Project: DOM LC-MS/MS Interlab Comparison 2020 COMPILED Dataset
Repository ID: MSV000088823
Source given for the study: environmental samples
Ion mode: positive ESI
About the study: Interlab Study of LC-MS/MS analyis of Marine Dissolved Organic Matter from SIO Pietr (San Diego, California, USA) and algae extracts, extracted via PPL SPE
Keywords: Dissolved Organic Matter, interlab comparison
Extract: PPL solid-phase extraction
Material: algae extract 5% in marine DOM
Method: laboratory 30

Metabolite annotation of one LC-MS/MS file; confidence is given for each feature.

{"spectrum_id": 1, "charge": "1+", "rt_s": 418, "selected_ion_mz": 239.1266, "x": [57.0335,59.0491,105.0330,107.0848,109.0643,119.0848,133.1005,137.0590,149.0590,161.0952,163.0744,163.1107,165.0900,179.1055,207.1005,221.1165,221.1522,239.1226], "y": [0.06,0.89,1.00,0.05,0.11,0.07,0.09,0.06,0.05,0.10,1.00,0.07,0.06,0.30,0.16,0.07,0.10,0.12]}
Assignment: Ion C13H19O4+, likely [M+H]+ of C13H18O4; structure open. Estimated probability 0.95.
Peak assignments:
- m/z 57.0335 C3H5O+
- m/z 59.0491 C3H7O+
- m/z 105.0330 C7H5O+
- m/z 107.0848 C8H11+
- m/z 109.0643 C7H9O+
- m/z 119.0848 C9H11+
- m/z 133.1005 C10H13+
- m/z 137.0590 C8H9O2+
- m/z 149.0590 C9H9O2+
- m/z 161.0952 C11H13O+
- m/z 163.0744 C10H11O2+
- m/z 163.1107 C11H15O+
- m/z 165.0900 C10H13O2+
- m/z 179.1055 C11H15O2+
- m/z 207.1005 C12H15O3+
- m/z 221.1165 C13H17O3+
Structure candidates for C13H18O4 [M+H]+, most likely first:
- 1-(2-hydroxypropoxy)propan-2-yl benzoate, CC(O)COCC(C)OC(=O)c1ccccc1 10%
- something else 90%

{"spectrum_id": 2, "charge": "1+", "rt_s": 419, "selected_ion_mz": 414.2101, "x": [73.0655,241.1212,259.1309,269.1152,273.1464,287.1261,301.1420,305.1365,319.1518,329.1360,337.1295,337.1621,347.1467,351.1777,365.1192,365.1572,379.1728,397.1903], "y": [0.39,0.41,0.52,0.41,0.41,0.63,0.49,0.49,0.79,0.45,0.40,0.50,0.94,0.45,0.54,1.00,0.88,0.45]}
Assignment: Ion C20H32NO8+, likely [M+NH4]+ of C20H28O8; structure open. Estimated probability 0.99.
Peak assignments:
- m/z 269.1152 C17H17O3+
- m/z 273.1464 C17H21O3+
- m/z 287.1261 C17H19O4+
- m/z 301.1420 C18H21O4+
- m/z 305.1365 C17H21O5+
- m/z 319.1518 C18H23O5+
- m/z 329.1360 C19H21O5+
- m/z 337.1621 C18H25O6+
- m/z 347.1467 C19H23O6+
- m/z 351.1777 C19H27O6+
- m/z 365.1572 C19H25O7+
- m/z 379.1728 C20H27O7+

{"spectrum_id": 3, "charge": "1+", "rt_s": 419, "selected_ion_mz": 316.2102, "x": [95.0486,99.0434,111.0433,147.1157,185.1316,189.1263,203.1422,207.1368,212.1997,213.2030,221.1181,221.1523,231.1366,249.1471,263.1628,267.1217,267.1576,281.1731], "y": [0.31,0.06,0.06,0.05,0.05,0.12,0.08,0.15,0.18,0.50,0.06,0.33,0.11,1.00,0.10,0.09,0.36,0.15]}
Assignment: Ion C16H30NO5+, likely [M+NH4]+ of C16H26O5; structure open. Estimated probability 0.99.
Peak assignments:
- m/z 95.0486 C6H7O+
- m/z 99.0434 C5H7O2+
- m/z 111.0433 C6H7O2+
- m/z 147.1157 C11H15+
- m/z 185.1316 C14H17+
- m/z 189.1263 C13H17O+
- m/z 203.1422 C14H19O+
- m/z 207.1368 C13H19O2+
- m/z 212.1997 C13H26NO+
- m/z 221.1523 C14H21O2+
- m/z 231.1366 C15H19O2+
- m/z 249.1471 C15H21O3+
- m/z 263.1628 C16H23O3+
- m/z 267.1576 C15H23O4+
- m/z 281.1731 C16H25O4+

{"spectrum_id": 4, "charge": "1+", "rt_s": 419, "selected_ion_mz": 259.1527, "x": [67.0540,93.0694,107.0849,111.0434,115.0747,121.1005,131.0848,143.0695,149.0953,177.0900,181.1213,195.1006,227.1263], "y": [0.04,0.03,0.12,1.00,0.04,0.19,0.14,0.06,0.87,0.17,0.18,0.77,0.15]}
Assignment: Ion C13H23O5+, likely [M+H]+ of C13H22O5; structure open. Likely class: Fatty Acyls. Estimated probability 1.00.
Peak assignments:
- m/z 107.0849 C8H11+
- m/z 111.0434 C6H7O2+
- m/z 115.0747 C6H11O2+
- m/z 121.1005 C9H13+
- m/z 131.0848 C10H11+
- m/z 143.0695 C7H11O3+
- m/z 149.0953 C10H13O+
- m/z 177.0900 C11H13O2+
- m/z 181.1213 C11H17O2+
- m/z 195.1006 C11H15O3+
- m/z 227.1263 C12H19O4+
Structure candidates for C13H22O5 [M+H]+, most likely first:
- dimethyl 6-oxoundecanedioate, COC(=O)CCCCC(=O)CCCCC(=O)OC 13%
- something else 87%

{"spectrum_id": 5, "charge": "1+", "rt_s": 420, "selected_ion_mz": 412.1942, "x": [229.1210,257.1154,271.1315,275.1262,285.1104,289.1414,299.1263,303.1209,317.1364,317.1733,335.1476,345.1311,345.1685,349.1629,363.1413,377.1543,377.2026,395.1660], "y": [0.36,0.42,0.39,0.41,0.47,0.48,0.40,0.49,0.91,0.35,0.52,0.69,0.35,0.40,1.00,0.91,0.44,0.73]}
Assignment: Ion C20H30NO8+, likely [M+NH4]+ of C20H26O8; structure open. Estimated probability 0.96.
Peak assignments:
- m/z 229.1210 C15H17O2+
- m/z 271.1315 C17H19O3+
- m/z 275.1262 C16H19O4+
- m/z 285.1104 C17H17O4+
- m/z 289.1414 C17H21O4+
- m/z 299.1263 C18H19O4+
- m/z 303.1209 C17H19O5+
- m/z 317.1364 C18H21O5+
- m/z 317.1733 C19H25O4+
- m/z 335.1476 C18H23O6+
- m/z 345.1311 C19H21O6+
- m/z 349.1629 C19H25O6+
- m/z 363.1413 C19H23O7+

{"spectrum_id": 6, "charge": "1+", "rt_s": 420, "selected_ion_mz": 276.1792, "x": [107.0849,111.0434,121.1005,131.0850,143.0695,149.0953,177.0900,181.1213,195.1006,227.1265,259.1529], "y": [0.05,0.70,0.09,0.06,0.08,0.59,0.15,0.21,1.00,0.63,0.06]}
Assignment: Ion formula C13H26NO5+; adduct and structure open. Likely class: Fatty Acyls. Estimated probability 1.00.
Peak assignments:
- m/z 107.0849 C8H11+
- m/z 111.0434 C6H7O2+
- m/z 121.1005 C9H13+
- m/z 131.0850 C10H11+
- m/z 143.0695 C7H11O3+
- m/z 149.0953 C10H13O+
- m/z 177.0900 C11H13O2+
- m/z 181.1213 C11H17O2+
- m/z 195.1006 C11H15O3+
- m/z 227.1265 C12H19O4+
- m/z 259.1529 C13H23O5+

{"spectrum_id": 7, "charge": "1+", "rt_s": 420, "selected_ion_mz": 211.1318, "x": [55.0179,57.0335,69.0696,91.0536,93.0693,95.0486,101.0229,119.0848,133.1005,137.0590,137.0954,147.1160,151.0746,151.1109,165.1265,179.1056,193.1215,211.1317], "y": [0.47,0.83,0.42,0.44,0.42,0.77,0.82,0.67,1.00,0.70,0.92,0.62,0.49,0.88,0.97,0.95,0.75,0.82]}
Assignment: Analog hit: Methyl jasmonate | CCC=CCC1C(=O)CCC1CC(=O)OC | [M+H]+ | delta -14.0157 | -CH2. Formula C12H18O3, [M+H]+. The link is tentative.
Peak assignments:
- m/z 57.0335 C3H5O+
- m/z 69.0696 C5H9+
- m/z 91.0536 C7H7+
- m/z 93.0693 C7H9+
- m/z 95.0486 C6H7O+
- m/z 119.0848 C9H11+
- m/z 133.1005 C10H13+
- m/z 137.0590 C8H9O2+
- m/z 137.0954 C9H13O+
- m/z 147.1160 C11H15+
- m/z 151.0746 C9H11O2+
- m/z 151.1109 C10H15O+
- m/z 165.1265 C11H17O+
- m/z 179.1056 C11H15O2+
- m/z 193.1215 C12H17O2+
- m/z 211.1317 C12H19O3+ precursor

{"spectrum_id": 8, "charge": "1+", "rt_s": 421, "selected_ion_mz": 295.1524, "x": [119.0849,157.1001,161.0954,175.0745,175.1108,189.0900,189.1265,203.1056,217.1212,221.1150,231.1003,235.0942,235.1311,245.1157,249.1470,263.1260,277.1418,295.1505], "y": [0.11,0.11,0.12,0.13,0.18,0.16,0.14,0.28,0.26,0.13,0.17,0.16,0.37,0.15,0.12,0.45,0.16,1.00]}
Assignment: No annotation.
